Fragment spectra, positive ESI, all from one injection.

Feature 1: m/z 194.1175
strong (>30%): 179.0952 [C10H13NO2+•] 166.0854 151.0623 [C8H9NO2+•] 150.0557 [C8H8NO2+ (loss of C3H8)] 134.0604 [C8H8NO+ (loss of C3H8O)] 106.0657 [C7H8N+ (loss of C4H8O2)] 95.0482 79.0537 [C6H7+]
medium (5-30%): 167.0685 123.0812 [C8H11O+ (loss of C3H5NO)] 121.1024 121.0887 [C8H11N+•] 97.0664 77.0374
Call: Likely formula C11H15NO2 ([M+H]+, ion C11H16NO2+). Estimated probability 0.95. RT 0.3 min.
Possible structures for C11H15NO2 [M+H]+ (probability): Ethyl 4-(dimethylamino)benzoate, CCOC(=O)c1ccc(N(C)C)cc1 (0.31); something else (0.69)

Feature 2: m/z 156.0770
strong (>30%): 110.0716 [C5H8N3+ histidine immonium]
medium (5-30%): 111.0746 95.0605 [C5H7N2+ (loss of CH3NO2)] 93.0446 [C5H5N2+ (loss of CH5NO2)] 83.0601 [C4H7N2+ from *Cc1c[nH]cn1] 82.0525 81.0449 [C4H5N2+ from *Cc1c[nH]cn1]
weak (<5%): 156.0762 [C6H10N3O2+ (precursor)] 56.0497 [C3H6N+]
Call: Neutral formula C6H9N3O2 ([M+H]+); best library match histidine, SMILES [nH]1cnc(CC(N)C(=O)O)c1. (Organic acids and derivatives > Carboxylic acids and derivatives). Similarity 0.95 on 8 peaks. RT 1.2 min.

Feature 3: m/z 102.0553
strong (>30%): 56.0488 [C3H6N+ (loss of CH2O2)]
medium (5-30%): 84.0441 [C4H6NO+ (loss of H2O)] 59.0722 58.0644 [C3H8N+ (loss of CO2)]
weak (<5%): 86.0966
Call: Composition C4H8NO2+; not identified further. This ion alone may not settle the call. Estimated probability 0.95. RT 1.2 min.

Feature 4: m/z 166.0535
strong (>30%): 74.0234 [C2H4NO2+ (loss of C3H8OS)] 56.0493 [C3H6N+]
medium (5-30%): 149.0265 [C5H9O3S+ (loss of NH3)] 102.0550 [C4H8NO2+ from *CCC(N)C(=O)O] 75.0265
weak (<5%): 84.0444 [C4H6NO+ (loss of CH6O2S)] 74.0592 [C3H8NO+ (loss of C2H4O2S)]
Call: Level 2: Methionine sulfoxide | C5H11NO3S | [M+H]+ | C[S+]([O-])CCC(N)C(=O)O. RT 1.2 min.

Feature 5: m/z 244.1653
strong (>30%): 84.0808 [C5H10N+] 70.0646 [C4H8N+]
medium (5-30%): 209.0918 167.0806 147.1124 [C6H15N2O2+ (loss of C5H7NO)] 139.0860 [C7H11N2O+] 130.0854 129.1031 [C6H13N2O+] 118.0864 [C5H12NO2+] 116.0698 101.1077 [C5H13N2+] 67.0552 [C5H7+]
weak (<5%): 96.0806 [C6H10N+] 71.0686
Call: Composition C11H22N3O3+; not identified further. May be an in-source fragment. Estimated probability 1.00. RT 1.2 min.

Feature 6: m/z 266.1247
strong (>30%): 221.1029 [C10H13N4O2+ (loss of CH3NO)] 176.0822 [C9H10N3O+ (loss of C2H6N2O2)] 110.0715 [C5H8N3+] 84.0445 [C4H6NO+]
medium (5-30%): 249.0993 [C11H13N4O3+ (loss of NH3)] 220.1198 [C10H14N5O+ (loss of CH2O2)] 169.0571 166.0613 [C7H8N3O2+] 83.0604 [C4H7N2+] 82.0514 81.0446 [C4H5N2+] 74.0610 [C3H8NO+] 70.0642 56.0492 [C3H6N+]
Call: Likely formula C11H15N5O3 ([M+H]+, ion C11H16N5O3+). Likely class: Carboxylic acids and derivatives. Estimated probability 0.83. RT 1.3 min.
Possible structures (probability): NC(=O)CCC1NC(=O)C(Cc2cnc[nH]2)NC1=O as [M+H]+ (in silico) (0.16); NC(=O)C(Cc1cnc[nH]1)NC(=O)C1CCC(=O)N1 as [M+H]+ (0.06); glutaminylhistidine, NC(=O)CCC(N)C(=O)NC(Cc1cnc[nH]1)C(=O)O as [M+H-H2O]+ (0.03); something else (0.75)

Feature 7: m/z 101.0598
strong (>30%): 59.0491 [C3H7O+ (loss of C2H2O)] 56.0489 55.0540 [C4H7+ (loss of CH2O2)]
medium (5-30%): 101.0607 [C5H9O2+ (precursor)] 83.0491 [C5H7O+ (loss of H2O)] 72.0803 57.0331 [C3H5O+ (loss of C2H4O)] 56.0575
weak (<5%): 82.0651 70.0653 57.0528
Call: Likely formula C5H8O2 ([M+H]+, ion C5H9O2+). Estimated probability 0.97. RT 1.3 min.
Possible structures for C5H8O2 [M+H]+ (probability): 5-valerolactone, O=C1CCCCO1 (0.49); 4-pentenoic acid, C=CCCC(=O)O (0.05); Gamma-Valerolactone, CC1CCC(=O)O1 (0.05); Glutaraldehyde, O=CCCCC=O (0.03); something else (0.38)

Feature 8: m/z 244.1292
strong (>30%): 70.0647 [C4H8N+]
medium (5-30%): 185.0927 [C8H13N2O3+ (loss of C2H5NO)] 147.0769 [C5H11N2O3+ (loss of C5H7NO)] 130.0506 [C5H8NO3+] 84.0811 [C5H10N+]
weak (<5%): 227.1042 84.0445 [C4H6NO+] 71.0681
Call: Composition C10H18N3O4+; not identified further. Likely class: Carboxylic acids and derivatives. May be an in-source fragment. Estimated probability 1.00. RT 1.3 min.

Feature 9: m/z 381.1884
strong (>30%): 208.1083 [C10H14N3O2+] 156.0773 [C6H10N3O2+] 110.0719 [C5H8N3+] 84.0442 [C4H6NO+] 70.0646 [C4H8N+]
medium (5-30%): 364.1627 [C16H22N5O5+ (loss of NH3)] 263.0876 253.1285 209.0939 181.0989 180.1135 [C9H14N3O+] 118.0865 [C5H12NO2+] 83.0610 [C4H7N2+] 56.0491 [C3H6N+]
Call: Likely formula C16H24N6O5 ([M+H]+, ion C16H25N6O5+). Likely class: Polypeptides. Estimated probability 0.98. RT 1.3 min.
Possible structures for C16H24N6O5 [M+H]+ (probability): NC(=O)CCC(N)C(=O)N1CCCC1C(=O)NC(Cc1cnc[nH]1)C(=O)O (0.48); something else (0.52)

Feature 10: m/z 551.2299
strong (>30%): 231.0976 [C9H15N2O5+] 216.0981 [C8H14N3O4+] 203.1030 [C8H15N2O4+] 102.0559 [C4H8NO2+] 84.0441 [C4H6NO+] 74.0600 [C3H8NO+] 60.0440 [C2H6NO+]
medium (5-30%): 304.1139 [C11H18N3O7+] 234.1079 [C8H16N3O5+] 217.0817 [C8H13N2O5+] 140.0719 130.0493 [C5H8NO3+] 105.0651 [C3H9N2O2+] 101.0700
Call: Likely formula C20H34N6O12 ([M+H]+, ion C20H35N6O12+). Estimated probability 0.99. RT 1.3 min.
Possible structures for C20H34N6O12 [M+H]+ (probability): CC(O)C(N)C(=O)NC(CCC(=O)O)C(=O)NC(CO)C(=O)NC(CCC(N)=O)C(=O)NC(CO)C(=O)O (in silico) (0.11); something else (0.89)

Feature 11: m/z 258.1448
strong (>30%): 130.0866 [C6H12NO2+] 129.1024 [C6H13N2O+] 84.0806 [C5H10N+] 84.0442 [C4H6NO+]
medium (5-30%): 258.1449 [C11H20N3O4+ (precursor)] 241.1189 [C11H17N2O4+ (loss of NH3)] 195.1132 [C10H15N2O2+ (loss of CH5NO2)] 157.0978 147.1129 [C6H15N2O2+] 102.0557 [C4H8NO2+] 86.0955 56.0491 [C3H6N+]
weak (<5%): 129.0657 85.0837
Call: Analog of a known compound (NC(CCCCNC(=O)CCC(N)C(=O)O)C(=O)O); mass difference -18.0106, -H2O. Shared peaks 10, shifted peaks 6. Ion formula C11H20N3O4+. Treat the relationship as a lead only. RT 1.3 min.

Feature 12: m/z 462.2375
strong (>30%): 462.2371 [C19H36N5O6S+ (precursor)] 244.1656 [C11H22N3O3+] 191.0855 127.0865 [C6H11N2O+] 70.0648 [C4H8N+]
medium (5-30%): 398.2389 [C18H32N5O5+ (loss of CH4OS)] 245.1685 226.1553 [C11H20N3O2+] 219.0800 147.1133 [C6H15N2O2+] 130.0863 [C6H12NO2+] 129.1020 [C6H13N2O+] 84.0805 [C5H10N+] 56.0491 [C3H6N+]
Call: Likely formula C19H35N5O6S ([M+H]+, ion C19H36N5O6S+). Likely class: Polypeptides. Estimated probability 0.95. RT 1.3 min.
Possible structures for C19H35N5O6S [M+H]+ (probability): CC(NC(=O)C(N)CCS(C)=O)C(=O)N1CCCC1C(=O)NC(CCCCN)C(=O)O (in silico) (0.13); something else (0.87)

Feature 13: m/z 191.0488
strong (>30%): 88.0215 [C3H6NS+]
medium (5-30%): 126.0901 76.0212 [C2H6NS+] 58.9947 [C2H3S+]
weak (<5%): 128.9989 105.0008 [C3H5O2S+ (loss of C3H6N2O)] 84.0800 [C5H10N+] 76.0399 [C2H6NO2+] 70.0653 62.9809 58.0657 [C3H8N+]
Call: Likely formula C6H10N2O3S ([M+H]+, ion C6H11N2O3S+). Likely class: Carboxylic acids and derivatives. Estimated probability 0.93. RT 1.4 min.
Possible structures for C6H10N2O3S [M+H]+ (probability): 2-[[(4R)-1,3-thiazolidine-4-carbonyl]amino]acetic acid, O=C(O)CNC(=O)C1CSCN1 (in silico) (0.22); something else (0.78)

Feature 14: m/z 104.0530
strong (>30%): 61.0100 [C2H5S+ (loss of C2H5N)]
medium (5-30%): 77.0382 56.0492 [C3H6N+ (loss of CH4S)] 51.0229 [C4H3+ (loss of H7NS)] 50.0158
weak (<5%): 87.0452 61.0385
Call: Composition C4H10NS+; not identified further. May be an in-source fragment. Estimated probability 0.96. RT 1.4 min.

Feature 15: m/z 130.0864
strong (>30%): 84.0805 [C5H10N+ (loss of CH2O2)] 84.0441 [C4H6NO+ (loss of C2H6O)]
medium (5-30%): 130.0865 [C6H12NO2+ (precursor)] 85.0831 56.0491 [C3H6N+ (loss of C3H6O2)]
Call: Composition C6H12NO2+; not identified further. Estimated probability 1.00. RT 1.4 min.

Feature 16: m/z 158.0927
strong (>30%): 158.0927 [C6H12N3O2+ (precursor)] 112.0872 [C5H10N3+ (loss of CH2O2)] 70.0646 [C4H8N+ (loss of C2H4N2O2)]
medium (5-30%): 141.0676 130.0655 95.0609 [C5H7N2+ (loss of CH5NO2)] 84.0800 [C5H10N+ (loss of CH2N2O2)] 68.0495 [C4H6N+ (loss of C2H6N2O2)]
weak (<5%): 86.0956
Call: Composition C6H12N3O2+; not identified further. Likely class: Carboxylic acids and derivatives. May be an in-source fragment. Estimated probability 1.00. RT 1.4 min.

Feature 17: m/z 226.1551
strong (>30%): 209.1289 [C11H17N2O2+ (loss of NH3)] 125.0709 [C6H9N2O+] 70.0647 [C4H8N+]
medium (5-30%): 226.1555 [C11H20N3O2+ (precursor)] 210.1323 181.1331 [C10H17N2O+ (loss of CH3NO)] 154.0739 [C7H10N2O2+•] 153.0658 [C7H9N2O2+ (loss of C4H11N)] 116.0728 86.0967 [C5H12N+] 84.0807 [C5H10N+] 84.0436 [C4H6NO+]
weak (<5%): 126.0726 98.0598 [C5H8NO+]
Call: Likely formula C11H19N3O2 ([M+H]+, ion C11H20N3O2+). Estimated probability 0.80. RT 1.5 min.
Possible structures for C11H19N3O2 [M+H]+ (probability): NCCCCC1NC(=O)C2CCCN2C1=O (0.30); something else (0.70)

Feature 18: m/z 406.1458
strong (>30%): 231.0982 [C9H15N2O5+] 148.0610 [C5H10NO4+] 102.0555 [C4H8NO2+] 84.0439 [C4H6NO+]
medium (5-30%): 259.0921 [C10H15N2O6+] 241.0819 [C10H13N2O5+] 217.1183 [C9H17N2O4+] 213.0870 [C9H13N2O4+] 195.0765 [C9H11N2O3+] 167.0813 [C8H11N2O2+] 150.0593 147.1127 [C6H15N2O2+] 130.0501 [C5H8NO3+] 56.0493 [C3H6N+]
Call: Likely formula C15H23N3O10 ([M+H]+, ion C15H24N3O10+). Estimated probability 0.98. RT 1.5 min.
Possible structures for C15H23N3O10 [M+H]+ (probability): H-Glu-Glu-Glu-OH, NC(CCC(=O)O)C(=O)NC(CCC(=O)O)C(=O)NC(CCC(=O)O)C(=O)O (0.49); NC(CCC(=O)O)C(=O)OC(=O)CCC(N)C(=O)OC(=O)C(N)CCC(=O)O (0.03); something else (0.48)

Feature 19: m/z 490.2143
strong (>30%): 217.0818 [C8H13N2O5+] 203.1031 [C8H15N2O4+] 70.0651 [C4H8N+]
medium (5-30%): 274.1411 261.1458 [C11H21N2O5+] 217.1187 [C9H17N2O4+] 204.1053 102.0559 [C4H8NO2+] 101.0712 [C4H9N2O+] 86.0959 [C5H12N+] 84.0803 [C5H10N+] 84.0437 [C4H6NO+] 74.0596 [C3H8NO+] 60.0441 [C2H6NO+]
Call: Likely formula C19H31N5O10 ([M+H]+, ion C19H32N5O10+). Likely class: Polypeptides. Estimated probability 0.94. RT 1.5 min.

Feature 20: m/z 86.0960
strong (>30%): 86.0962 [C5H12N+ (precursor)] 69.0693 [C5H9+ (loss of NH3)] 57.0568
medium (5-30%): 70.0649 [C4H8N+ (loss of CH4)] 58.0652 [C3H8N+ (loss of C2H4)] 56.0491 [C3H6N+ (loss of C2H6)]
weak (<5%): 71.0724 70.9956 69.0321 45.0514 45.0137
Call: Composition C5H12N+; not identified further. May be an in-source fragment. Estimated probability 0.95. RT 1.6 min.

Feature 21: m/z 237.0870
strong (>30%): 146.0604 [C9H8NO+ (loss of C2H5NO3)] 128.0496 [C9H6N+]
medium (5-30%): 147.0644 129.0527 118.0645 [C8H8N+] 117.0585 103.0542 [C8H7+] 77.0383 [C6H5+] 74.0230 [C2H4NO2+] 70.0640
weak (<5%): 110.0725 91.0560 84.0816 65.0380 [C5H5+]
Call: Likely formula C11H12N2O4 ([M+H]+, ion C11H13N2O4+). Estimated probability 0.97. RT 1.7 min.
Possible structures for C11H12N2O4 [M+H]+ (probability): 3-(3-hydroxy-2-oxo-2,3-dihydro-1H-indol-3-yl)-alanine, NC(CC1(O)C(=O)Nc2ccccc21)C(=O)O (0.19); O=C(O)C1CC2c3ccccc3N(O)C2(O)N1 (0.09); O=C(O)C1CC2(O)c3cccc(O)c3NC2N1 (0.05); 2-amino-3-[(3S)-3-hydroperoxyindol-3-yl]propanoic acid, NC(CC1(OO)C=Nc2ccccc21)C(=O)O (0.05); 2-amino-3-(1-hydroxy-2-oxo-3H-indol-3-yl)propanoic acid, NC(CC1C(=O)N(O)c2ccccc21)C(=O)O (0.05); something else (0.57)

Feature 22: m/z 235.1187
strong (>30%): 235.1185 [C11H15N4O2+ (precursor)] 110.0713 [C5H8N3+]
medium (5-30%): 207.1232 166.0603 162.1033 [C9H12N3+ (loss of C2H3NO2)] 146.0605 [C9H8NO+ (loss of C2H7N3O)] 84.0439 [C4H6NO+] 83.0594 82.0523 81.0433 70.0647 [C4H8N+]
weak (<5%): 217.1104 138.0664 [C6H8N3O+ (loss of C5H7NO)] 118.0846
Call: Composition C11H15N4O2+; not identified further. Likely class: Carboxylic acids and derivatives. Estimated probability 1.00. RT 1.7 min.

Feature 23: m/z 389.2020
strong (>30%): 258.1077 241.0821 [C10H13N2O5+] 132.1022 [C6H14NO2+] 86.0961 [C5H12N+] 84.0441 [C4H6NO+]
medium (5-30%): 261.1452 [C11H21N2O5+] 242.0845 240.0990 [C10H14N3O4+] 223.0712 147.1115 147.0754 130.0505 [C5H8NO3+] 129.0661 [C5H9N2O2+] 84.0805 [C5H10N+]
Call: Likely formula C16H28N4O7 ([M+H]+, ion C16H29N4O7+). Estimated probability 0.98. RT 1.8 min.
Possible structures for C16H28N4O7 [M+H]+ (probability): Glu-Gln-Leu, CC(C)CC(NC(=O)C(CCC(N)=O)NC(=O)C(N)CCC(=O)O)C(=O)O (0.13); something else (0.87)

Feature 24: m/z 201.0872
strong (>30%): 90.0550 [C3H8NO2+] 84.0443 [C4H6NO+]
medium (5-30%): 155.0814 [C7H11N2O2+ (loss of CH2O2)] 56.0491 [C3H6N+]
Call: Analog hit: Pyroglutamylglycine | O=C(O)CNC(=O)C1CCC(=O)N1 | [M+H]+ | delta +14.0157 | +CH2. 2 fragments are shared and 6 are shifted. That gives C8H12N2O4 ([M+H]+). Treat the relationship as a lead only. RT 1.8 min.

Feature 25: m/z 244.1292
strong (>30%): 115.0869 [C5H11N2O+] 84.0443 [C4H6NO+] 70.0651 [C4H8N+]
medium (5-30%): 227.1037 [C10H15N2O4+ (loss of NH3)] 181.0989 134.0457 [C4H8NO4+] 130.0498 [C5H8NO3+] 116.0891 116.0720 102.0551 [C4H8NO2+] 97.0759 [C5H9N2+] 86.0954 74.0231 [C2H4NO2+] 56.0494 [C3H6N+]
Call: Composition C10H18N3O4+; not identified further. Likely class: Carboxylic acids and derivatives. Estimated probability 1.00. RT 1.8 min.

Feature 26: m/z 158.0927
strong (>30%): 158.0927 [C6H12N3O2+ (precursor)] 112.0874 [C5H10N3+ (loss of CH2O2)] 70.0648 [C4H8N+ (loss of C2H4N2O2)]
medium (5-30%): 141.0662 [C6H9N2O2+ (loss of NH3)] 130.0656 113.0899
weak (<5%): 142.0673 116.9770 116.0716 113.0708 [C5H9N2O+ (loss of CH3NO)] 99.0183 68.0483
Call: Composition C6H12N3O2+; not identified further. Likely class: Carboxylic acids and derivatives. May be an in-source fragment. Estimated probability 1.00. RT 1.8 min.

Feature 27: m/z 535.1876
strong (>30%): 259.0925 [C10H15N2O6+] 241.0818 [C10H13N2O5+] 148.0610 [C5H10NO4+] 102.0551 [C4H8NO2+] 84.0442 [C4H6NO+]
medium (5-30%): 277.1032 [C10H17N2O7+] 260.0943 231.0978 [C9H15N2O5+] 213.0866 [C9H13N2O4+] 195.0773 [C9H11N2O3+] 130.0504 [C5H8NO3+] 56.0496 [C3H6N+]
weak (<5%): 168.0666 [C8H10NO3+] 129.0654
Call: Likely formula C20H30N4O13 ([M+H]+, ion C20H31N4O13+). Estimated probability 1.00. RT 1.9 min.
Possible structures for C20H30N4O13 [M+H]+ (probability): NC(CCC(=O)O)C(=O)NC(CCC(=O)O)C(=O)NC(CCC(=O)O)C(=O)NC(CCC(=O)O)C(=O)O (in silico) (0.12); NC(CCC(=O)NC(CCC(=O)O)C(=O)NC(CCC(=O)NC(CCC(=O)O)C(=O)O)C(=O)O)C(=O)O (0.06); NC(CCC(=O)O)C(=O)NC(CCC(=O)NC(CCC(=O)NC(CCC(=O)O)C(=O)O)C(=O)O)C(=O)O (0.03); something else (0.79)

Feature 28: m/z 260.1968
strong (>30%): 86.0964 [C5H12N+] 84.0807 [C5H10N+]
medium (5-30%): 213.1246 132.1024 [C6H14NO2+] 130.0502 [C5H8NO3+] 84.0444 [C4H6NO+] 69.0692 [C5H9+] 56.0487 [C3H6N+]
weak (<5%): 243.1725 214.1251 148.0618 147.0774 129.1040
Call: Likely formula C12H25N3O3 ([M+H]+, ion C12H26N3O3+). Likely class: Carboxylic acids and derivatives. Estimated probability 0.93. RT 1.9 min.

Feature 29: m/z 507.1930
strong (>30%): 259.0932 [C10H15N2O6+] 241.0825 [C10H13N2O5+] 231.0987 [C9H15N2O5+] 203.1037 [C8H15N2O4+] 102.0548 [C4H8NO2+] 84.0447 [C4H6NO+] 74.0600 [C3H8NO+]
medium (5-30%): 277.1018 185.0924 [C8H13N2O3+] 148.0648 142.0872 [C7H12NO2+] 140.0705 [C7H10NO2+] 130.0502 [C5H8NO3+] 58.0654 [C3H8N+]
Call: Likely formula C19H30N4O12 ([M+H]+, ion C19H31N4O12+). Likely class: Polypeptides. Estimated probability 0.96. RT 1.9 min.
Possible structures for C19H30N4O12 [M+H]+ (probability): CC(O)C(N)C(=O)NC(CCC(=O)O)C(=O)NC(CCC(=O)O)C(=O)NC(CCC(=O)O)C(=O)O (in silico) (0.11); something else (0.89)

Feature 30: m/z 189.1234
strong (>30%): 171.0929 130.0499 [C5H8NO3+ (loss of C3H9N)] 86.0958 [C5H12N+] 84.0438 [C4H6NO+] 72.0802 [C4H10N+]
medium (5-30%): 172.0968 148.0614 144.0729 142.1225 118.0854 118.0663 102.0559 [C4H8NO2+ (loss of C4H9NO)] 91.0529 84.0811 [C5H10N+]
Call: Likely formula C8H16N2O3 ([M+H]+, ion C8H17N2O3+). Estimated probability 0.93. RT 1.9 min.

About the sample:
Organism or sample type: Pseudomonas aeruginosa
Instrument: timsTOF Pro
Study design: Clinical Pseudomonas aeruginosa isolates were grown in LB medium under standard conditions and their cell-pellet metabolomes profiled by untargeted LC-MS. Strains were grouped by virulence (Galleria mellonella model) and biofilm phenotype to find metabolites that distinguish virulent from avirulent strains.
Material: bacterial cell pellet
Time: grown to OD600 about 2
Strain: isolate MHH17704
Medium: LB medium
Method: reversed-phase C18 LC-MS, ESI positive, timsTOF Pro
Extract: methanol
Dataset: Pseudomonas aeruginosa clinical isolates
